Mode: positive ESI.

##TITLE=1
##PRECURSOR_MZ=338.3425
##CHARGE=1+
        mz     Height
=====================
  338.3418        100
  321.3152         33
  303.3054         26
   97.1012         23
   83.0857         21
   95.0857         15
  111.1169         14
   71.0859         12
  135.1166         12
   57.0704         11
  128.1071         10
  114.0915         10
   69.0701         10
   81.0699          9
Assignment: Ion formula C22H44NO+; adduct and structure open. Class: Fatty Acyls. May be an in-source fragment. (p = 1.00).
Peak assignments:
  57.0704 = C4H9+
  69.0701 = C5H9+
  71.0859 = C5H11+
  81.0699 = C6H9+
  83.0857 = C6H11+
  95.0857 = C7H11+
  97.1012 = C7H13+
  111.1169 = C8H15+
  114.0915 = C6H12NO+
  128.1071 = C7H14NO+
  135.1166 = C10H15+
  303.3054 = C22H39+ loss of H2O + NH3
  321.3152 = C22H41O+ loss of NH3
  338.3418 = C22H44NO+ precursor

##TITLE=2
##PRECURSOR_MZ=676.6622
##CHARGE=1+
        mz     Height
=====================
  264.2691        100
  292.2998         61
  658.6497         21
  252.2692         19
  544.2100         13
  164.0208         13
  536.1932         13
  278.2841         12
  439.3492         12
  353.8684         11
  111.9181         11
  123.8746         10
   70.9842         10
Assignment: Likely formula C44H85NO3 ([M+H]+, ion C44H86NO3+). Class: Sphingolipids. (p = 0.95).
Peak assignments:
  252.2692 = C17H34N+
  264.2691 = C18H34N+
  278.2841 = C19H36N+
  292.2998 = C20H38N+
  658.6497 = C44H84NO2+ loss of H2O

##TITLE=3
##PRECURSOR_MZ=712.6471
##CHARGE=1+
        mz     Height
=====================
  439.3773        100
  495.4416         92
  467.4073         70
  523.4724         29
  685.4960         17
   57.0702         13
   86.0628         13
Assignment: Level 3: TG 40:0 | C43H82O6 | [M+NH4]+.
Peak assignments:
  57.0702 = C4H9+
  439.3773 = C27H51O4+
  495.4416 = C31H59O4+
  523.4724 = C33H63O4+ loss of C10H23NO2

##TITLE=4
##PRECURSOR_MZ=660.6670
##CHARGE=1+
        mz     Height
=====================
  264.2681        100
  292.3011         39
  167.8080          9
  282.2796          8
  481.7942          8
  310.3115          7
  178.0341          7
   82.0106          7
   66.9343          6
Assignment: Cer 44:1;O2, C44H87NO3, [M+H-H2O]+; ceramide by its class-specific fragments.
Peak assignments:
  264.2681 = C18H34N+
  282.2796 = C18H36NO+
  292.3011 = C20H38N+
  310.3115 = C20H40NO+

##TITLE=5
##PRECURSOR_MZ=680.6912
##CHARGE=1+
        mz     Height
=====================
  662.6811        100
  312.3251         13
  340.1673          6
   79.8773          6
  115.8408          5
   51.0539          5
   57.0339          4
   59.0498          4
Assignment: Likely formula C44H89NO3 ([M+H]+, ion C44H90NO3+). Class: Sphingolipids. (p = 0.97).
Peak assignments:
  57.0339 = C3H5O+
  59.0498 = C3H7O+
  662.6811 = C44H88NO2+ loss of H2O

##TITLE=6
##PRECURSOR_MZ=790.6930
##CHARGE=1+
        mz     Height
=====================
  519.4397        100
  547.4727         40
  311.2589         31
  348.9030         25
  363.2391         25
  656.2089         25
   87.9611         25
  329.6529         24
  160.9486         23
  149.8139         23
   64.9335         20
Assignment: [M+NH4]+ of TG 46:3, C49H88O6 (rule-based lipid annotation).
Peak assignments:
  311.2589 = C19H35O3+
  547.4727 = C35H63O4+

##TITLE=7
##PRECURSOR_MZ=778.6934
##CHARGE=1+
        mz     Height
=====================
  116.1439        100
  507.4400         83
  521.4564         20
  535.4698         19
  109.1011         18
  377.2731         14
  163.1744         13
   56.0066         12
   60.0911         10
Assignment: Ion formula C48H92NO6+; adduct and structure open. (p = 0.94).
Peak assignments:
  109.1011 = C8H13+
  507.4400 = C32H59O4+
  521.4564 = C33H61O4+

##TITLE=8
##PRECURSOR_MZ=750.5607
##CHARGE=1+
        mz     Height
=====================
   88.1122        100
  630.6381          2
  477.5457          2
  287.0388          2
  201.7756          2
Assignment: Unassigned.

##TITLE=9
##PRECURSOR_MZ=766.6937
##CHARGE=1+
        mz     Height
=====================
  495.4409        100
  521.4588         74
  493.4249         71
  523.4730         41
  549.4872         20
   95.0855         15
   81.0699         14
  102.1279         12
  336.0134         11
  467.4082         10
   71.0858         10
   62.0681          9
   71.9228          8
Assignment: Ion formula C47H92NO6+; adduct and structure open. Class: Glycerolipids. (p = 1.00).
Peak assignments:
  71.0858 = C5H11+
  81.0699 = C6H9+
  95.0855 = C7H11+
  493.4249 = C31H57O4+
  495.4409 = C31H59O4+
  521.4588 = C33H61O4+
  523.4730 = C33H63O4+
  549.4872 = C35H65O4+

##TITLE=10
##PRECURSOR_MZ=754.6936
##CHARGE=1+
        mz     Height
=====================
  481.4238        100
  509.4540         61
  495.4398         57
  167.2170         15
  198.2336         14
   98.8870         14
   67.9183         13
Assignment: Level 3: TG 43:0 | C46H88O6 | [M+NH4]+.
Peak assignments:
  495.4398 = C31H59O4+

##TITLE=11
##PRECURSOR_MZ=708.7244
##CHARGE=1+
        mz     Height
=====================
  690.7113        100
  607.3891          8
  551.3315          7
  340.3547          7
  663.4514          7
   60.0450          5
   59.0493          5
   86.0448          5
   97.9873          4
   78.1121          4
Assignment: Likely formula C46H93NO3 ([M+H]+, ion C46H94NO3+). Class: Sphingolipids. (p = 0.97).
Peak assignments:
  59.0493 = C3H7O+
  60.0450 = C2H6NO+
  690.7113 = C46H92NO2+ loss of H2O

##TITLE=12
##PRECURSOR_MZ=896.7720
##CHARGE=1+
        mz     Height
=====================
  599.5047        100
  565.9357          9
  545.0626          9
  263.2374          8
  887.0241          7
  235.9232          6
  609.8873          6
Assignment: Lipid: TG 54:6 (C57H98O6, [M+NH4]+).
Peak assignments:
  263.2374 = C18H31O+
  599.5047 = C39H67O4+

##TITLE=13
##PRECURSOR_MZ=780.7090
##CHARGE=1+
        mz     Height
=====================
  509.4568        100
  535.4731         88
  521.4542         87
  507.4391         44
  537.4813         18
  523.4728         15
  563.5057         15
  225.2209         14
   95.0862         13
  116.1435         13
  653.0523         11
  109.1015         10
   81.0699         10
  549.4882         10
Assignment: Ion formula C48H94NO6+; adduct and structure open. Class: Glycerolipids. (p = 1.00).
Peak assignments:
  81.0699 = C6H9+
  95.0862 = C7H11+
  109.1015 = C8H13+
  225.2209 = C15H29O+
  509.4568 = C32H61O4+
  523.4728 = C33H63O4+
  535.4731 = C34H63O4+
  549.4882 = C35H65O4+
  563.5057 = C36H67O4+

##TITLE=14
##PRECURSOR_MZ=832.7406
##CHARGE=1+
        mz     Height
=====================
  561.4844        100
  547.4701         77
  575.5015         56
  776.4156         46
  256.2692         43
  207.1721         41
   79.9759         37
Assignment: [M+NH4]+ of TG 49:3, C52H94O6 (rule-based lipid annotation).

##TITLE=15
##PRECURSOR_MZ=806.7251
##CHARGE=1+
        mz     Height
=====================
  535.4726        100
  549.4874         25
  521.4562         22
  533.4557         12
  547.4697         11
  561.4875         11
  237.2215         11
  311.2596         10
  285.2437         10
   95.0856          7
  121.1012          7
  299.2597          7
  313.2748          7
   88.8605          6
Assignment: triacylglycerol; TG 47:2; C50H92O6; [M+NH4]+. Sum composition; the individual chains are not resolved.
Peak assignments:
  95.0856 = C7H11+
  121.1012 = C9H13+
  237.2215 = C16H29O+
  285.2437 = C17H33O3+
  311.2596 = C19H35O3+
  313.2748 = C19H37O3+
  521.4562 = C33H61O4+
  533.4557 = C34H61O4+
  535.4726 = C34H63O4+
  549.4874 = C35H65O4+
  561.4875 = C36H65O4+

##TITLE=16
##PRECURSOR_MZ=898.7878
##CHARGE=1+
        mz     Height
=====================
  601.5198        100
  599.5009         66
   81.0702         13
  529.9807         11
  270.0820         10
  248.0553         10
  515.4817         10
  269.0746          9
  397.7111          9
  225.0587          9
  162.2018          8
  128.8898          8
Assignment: Lipid: TG 54:5 (C57H100O6, [M+NH4]+).
Peak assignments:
  81.0702 = C6H9+
  248.0553 = C12H10NO5+
  515.4817 = C35H63O2+
  601.5198 = C39H69O4+

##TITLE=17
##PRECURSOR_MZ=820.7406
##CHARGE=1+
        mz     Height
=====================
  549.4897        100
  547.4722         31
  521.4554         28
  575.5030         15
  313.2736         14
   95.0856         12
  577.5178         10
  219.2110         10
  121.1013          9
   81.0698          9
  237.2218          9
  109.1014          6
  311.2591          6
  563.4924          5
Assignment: Level 3: TG 48:2 | C51H94O6 | [M+NH4]+.
Peak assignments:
  81.0698 = C6H9+
  95.0856 = C7H11+
  109.1014 = C8H13+
  121.1013 = C9H13+
  219.2110 = C16H27+
  237.2218 = C16H29O+
  311.2591 = C19H35O3+
  313.2736 = C19H37O3+
  547.4722 = C35H63O4+
  549.4897 = C35H65O4+
  575.5030 = C37H67O4+

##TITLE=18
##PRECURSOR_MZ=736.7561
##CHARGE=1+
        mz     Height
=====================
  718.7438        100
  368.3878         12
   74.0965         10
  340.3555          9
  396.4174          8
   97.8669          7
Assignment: Likely formula C48H97NO3 ([M+H]+, ion C48H98NO3+). Class: Sphingolipids. (p = 0.99).
Peak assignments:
  74.0965 = C4H12N+
  718.7438 = C48H96NO2+ loss of H2O

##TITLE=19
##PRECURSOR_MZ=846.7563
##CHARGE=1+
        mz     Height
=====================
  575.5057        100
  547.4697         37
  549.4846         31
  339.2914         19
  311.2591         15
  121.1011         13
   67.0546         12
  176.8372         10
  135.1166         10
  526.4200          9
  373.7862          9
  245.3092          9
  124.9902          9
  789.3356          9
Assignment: Lipid: TG 50:3 (C53H96O6, [M+NH4]+).
Peak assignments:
  67.0546 = C5H7+
  121.1011 = C9H13+
  135.1166 = C10H15+
  311.2591 = C19H35O3+
  339.2914 = C24H37N+•
  575.5057 = C37H67O4+

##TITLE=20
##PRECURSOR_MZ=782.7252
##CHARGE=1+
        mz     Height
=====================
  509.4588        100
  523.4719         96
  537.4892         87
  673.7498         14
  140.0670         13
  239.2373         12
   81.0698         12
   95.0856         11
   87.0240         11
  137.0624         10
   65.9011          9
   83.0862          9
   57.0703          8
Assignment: Lipid: TG 45:0 (C48H92O6, [M+NH4]+). Only the total of carbons and double bonds is known.
Peak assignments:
  57.0703 = C4H9+
  81.0698 = C6H9+
  83.0862 = C6H11+
  95.0856 = C7H11+
  239.2373 = C16H31O+
  509.4588 = C32H61O4+
  523.4719 = C33H63O4+
  537.4892 = C34H65O4+

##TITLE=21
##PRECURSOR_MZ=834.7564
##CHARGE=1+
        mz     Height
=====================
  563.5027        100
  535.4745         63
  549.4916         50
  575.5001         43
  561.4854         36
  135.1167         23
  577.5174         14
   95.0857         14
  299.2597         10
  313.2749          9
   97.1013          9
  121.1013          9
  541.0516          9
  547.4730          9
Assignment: Level 3: TG 49:2 | C52H96O6 | [M+NH4]+.
Peak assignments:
  95.0857 = C7H11+
  97.1013 = C7H13+
  121.1013 = C9H13+
  135.1167 = C10H15+
  313.2749 = C19H37O3+
  535.4745 = C34H63O4+
  547.4730 = C35H63O4+
  563.5027 = C36H67O4+

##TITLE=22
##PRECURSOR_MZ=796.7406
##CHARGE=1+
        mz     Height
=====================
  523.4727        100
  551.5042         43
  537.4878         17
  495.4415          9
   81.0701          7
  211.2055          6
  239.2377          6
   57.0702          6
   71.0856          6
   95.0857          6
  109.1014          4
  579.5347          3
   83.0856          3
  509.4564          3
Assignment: Level 3: TG 46:0 | C49H94O6 | [M+NH4]+.
Peak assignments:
  57.0702 = C4H9+
  71.0856 = C5H11+
  81.0701 = C6H9+
  95.0857 = C7H11+
  211.2055 = C14H27O+
  239.2377 = C16H31O+
  495.4415 = C31H59O4+
  523.4727 = C33H63O4+
  537.4878 = C34H65O4+
  551.5042 = C35H67O4+

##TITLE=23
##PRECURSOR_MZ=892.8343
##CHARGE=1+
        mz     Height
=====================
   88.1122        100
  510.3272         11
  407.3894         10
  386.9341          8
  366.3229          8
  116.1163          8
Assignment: Ion formula C56H110NO6+; adduct and structure open. (p = 0.91).
Peak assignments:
  407.3894 = C27H51O2+

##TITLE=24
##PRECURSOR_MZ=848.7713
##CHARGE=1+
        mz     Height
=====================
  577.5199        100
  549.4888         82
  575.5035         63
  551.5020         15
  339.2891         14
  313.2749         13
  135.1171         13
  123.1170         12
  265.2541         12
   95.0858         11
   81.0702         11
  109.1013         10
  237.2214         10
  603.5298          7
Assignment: [M+NH4]+ of TG 50:2, C53H98O6 (rule-based lipid annotation).
Peak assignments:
  81.0702 = C6H9+
  95.0858 = C7H11+
  109.1013 = C8H13+
  123.1170 = C9H15+
  135.1171 = C10H15+
  237.2214 = C16H29O+
  313.2749 = C19H37O3+
  339.2891 = C21H39O3+
  549.4888 = C35H65O4+
  575.5035 = C37H67O4+
  577.5199 = C37H69O4+

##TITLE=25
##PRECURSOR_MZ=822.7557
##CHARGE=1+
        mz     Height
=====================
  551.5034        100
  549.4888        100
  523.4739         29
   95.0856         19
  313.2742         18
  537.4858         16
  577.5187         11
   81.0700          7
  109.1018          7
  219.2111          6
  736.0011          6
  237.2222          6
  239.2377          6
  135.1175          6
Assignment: Lipid: TG 48:1 (C51H96O6, [M+NH4]+).
Peak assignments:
  81.0700 = C6H9+
  95.0856 = C7H11+
  109.1018 = C8H13+
  135.1175 = C10H15+
  219.2111 = C16H27+
  237.2222 = C16H29O+
  239.2377 = C16H31O+
  313.2742 = C19H37O3+
  523.4739 = C33H63O4+
  549.4888 = C35H65O4+
  551.5034 = C35H67O4+
  577.5187 = C37H69O4+

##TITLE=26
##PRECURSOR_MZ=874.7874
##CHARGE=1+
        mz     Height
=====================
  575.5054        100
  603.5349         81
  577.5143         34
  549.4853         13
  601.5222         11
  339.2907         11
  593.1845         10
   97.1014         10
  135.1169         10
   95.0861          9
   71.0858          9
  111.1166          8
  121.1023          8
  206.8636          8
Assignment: Lipid: TG 52:3 (C55H100O6, [M+NH4]+).
Peak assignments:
  71.0858 = C5H11+
  95.0861 = C7H11+
  97.1014 = C7H13+
  111.1166 = C8H15+
  121.1023 = C9H13+
  135.1169 = C10H15+
  339.2907 = C21H39O3+
  575.5054 = C37H67O4+
  603.5349 = C39H71O4+

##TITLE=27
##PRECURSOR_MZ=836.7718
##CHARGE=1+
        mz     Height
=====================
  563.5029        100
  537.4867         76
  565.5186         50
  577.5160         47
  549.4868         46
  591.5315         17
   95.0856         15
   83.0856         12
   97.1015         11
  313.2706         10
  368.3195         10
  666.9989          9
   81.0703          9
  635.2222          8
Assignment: [M+NH4]+ of TG 49:1, C52H98O6 (rule-based lipid annotation). Sum composition; the individual chains are not resolved.
Peak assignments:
  81.0703 = C6H9+
  83.0856 = C6H11+
  95.0856 = C7H11+
  97.1015 = C7H13+
  537.4867 = C34H65O4+
  549.4868 = C35H65O4+
  563.5029 = C36H67O4+
  565.5186 = C36H69O4+

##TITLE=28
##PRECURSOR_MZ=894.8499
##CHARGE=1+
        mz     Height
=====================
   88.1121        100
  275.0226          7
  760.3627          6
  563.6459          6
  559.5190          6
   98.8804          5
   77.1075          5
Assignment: Ion formula C56H112NO6+; adduct and structure open. (p = 0.94).

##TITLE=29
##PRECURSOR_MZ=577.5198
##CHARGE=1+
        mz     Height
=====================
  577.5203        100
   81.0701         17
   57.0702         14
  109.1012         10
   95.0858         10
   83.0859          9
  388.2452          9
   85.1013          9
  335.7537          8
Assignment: Likely formula C37H70O5 ([M+H-H2O]+, ion C37H69O4+). Class: Glycerolipids. (p = 0.94).
Peak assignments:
  57.0702 = C4H9+
  81.0701 = C6H9+
  83.0859 = C6H11+
  85.1013 = C6H13+
  95.0858 = C7H11+
  109.1012 = C8H13+
  577.5203 = C37H69O4+ precursor

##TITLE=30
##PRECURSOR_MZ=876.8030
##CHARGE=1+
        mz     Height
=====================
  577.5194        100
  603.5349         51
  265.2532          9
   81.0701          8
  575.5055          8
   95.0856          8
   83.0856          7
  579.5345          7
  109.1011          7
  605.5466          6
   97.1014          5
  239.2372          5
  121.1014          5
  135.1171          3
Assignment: Level 3: TG 52:2 | C55H102O6 | [M+NH4]+.
Peak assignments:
  81.0701 = C6H9+
  83.0856 = C6H11+
  95.0856 = C7H11+
  97.1014 = C7H13+
  109.1011 = C8H13+
  121.1014 = C9H13+
  239.2372 = C16H31O+
  265.2532 = C18H33O+
  575.5055 = C37H67O4+
  577.5194 = C37H69O4+
  579.5345 = C37H71O4+
  603.5349 = C39H71O4+

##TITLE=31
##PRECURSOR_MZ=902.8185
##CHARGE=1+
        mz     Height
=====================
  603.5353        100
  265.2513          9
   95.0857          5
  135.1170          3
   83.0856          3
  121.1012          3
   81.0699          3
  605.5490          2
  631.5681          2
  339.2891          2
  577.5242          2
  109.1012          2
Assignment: triacylglycerol; TG 54:3; C57H104O6; [M+NH4]+.
Peak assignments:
  95.0857 = C7H11+
  603.5353 = C39H71O4+

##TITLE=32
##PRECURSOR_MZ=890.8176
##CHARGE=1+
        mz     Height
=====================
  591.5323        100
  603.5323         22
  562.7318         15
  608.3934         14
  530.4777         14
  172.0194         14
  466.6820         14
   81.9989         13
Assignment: triacylglycerol; TG 53:2; C56H104O6; [M+NH4]+.
Peak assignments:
  530.4777 = C31H64NO5+

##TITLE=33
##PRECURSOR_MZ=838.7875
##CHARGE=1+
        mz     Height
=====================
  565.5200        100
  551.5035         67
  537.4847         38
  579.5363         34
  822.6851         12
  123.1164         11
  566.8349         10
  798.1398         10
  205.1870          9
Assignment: [M+NH4]+ of TG 49:0, C52H100O6 (rule-based lipid annotation).
Peak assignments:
  123.1164 = C9H15+
  551.5035 = C35H67O4+
  565.5200 = C36H69O4+
  579.5363 = C37H71O4+

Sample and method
Source: Homo sapiens
Instrument: Thermo Q Exactive Orbitrap
Preparation in this study: Single-phase butanol-methanol (1:1) extraction from cell plates with Splash Lipidomix internal standard; CSH C18 reversed-phase UPLC, Q Exactive Orbitrap, positive and negative ESI.
Extract: butanol-methanol (1:1)
Material: LNCaP AI cells
Method: positive polarity, reversed-phase C18
Sample: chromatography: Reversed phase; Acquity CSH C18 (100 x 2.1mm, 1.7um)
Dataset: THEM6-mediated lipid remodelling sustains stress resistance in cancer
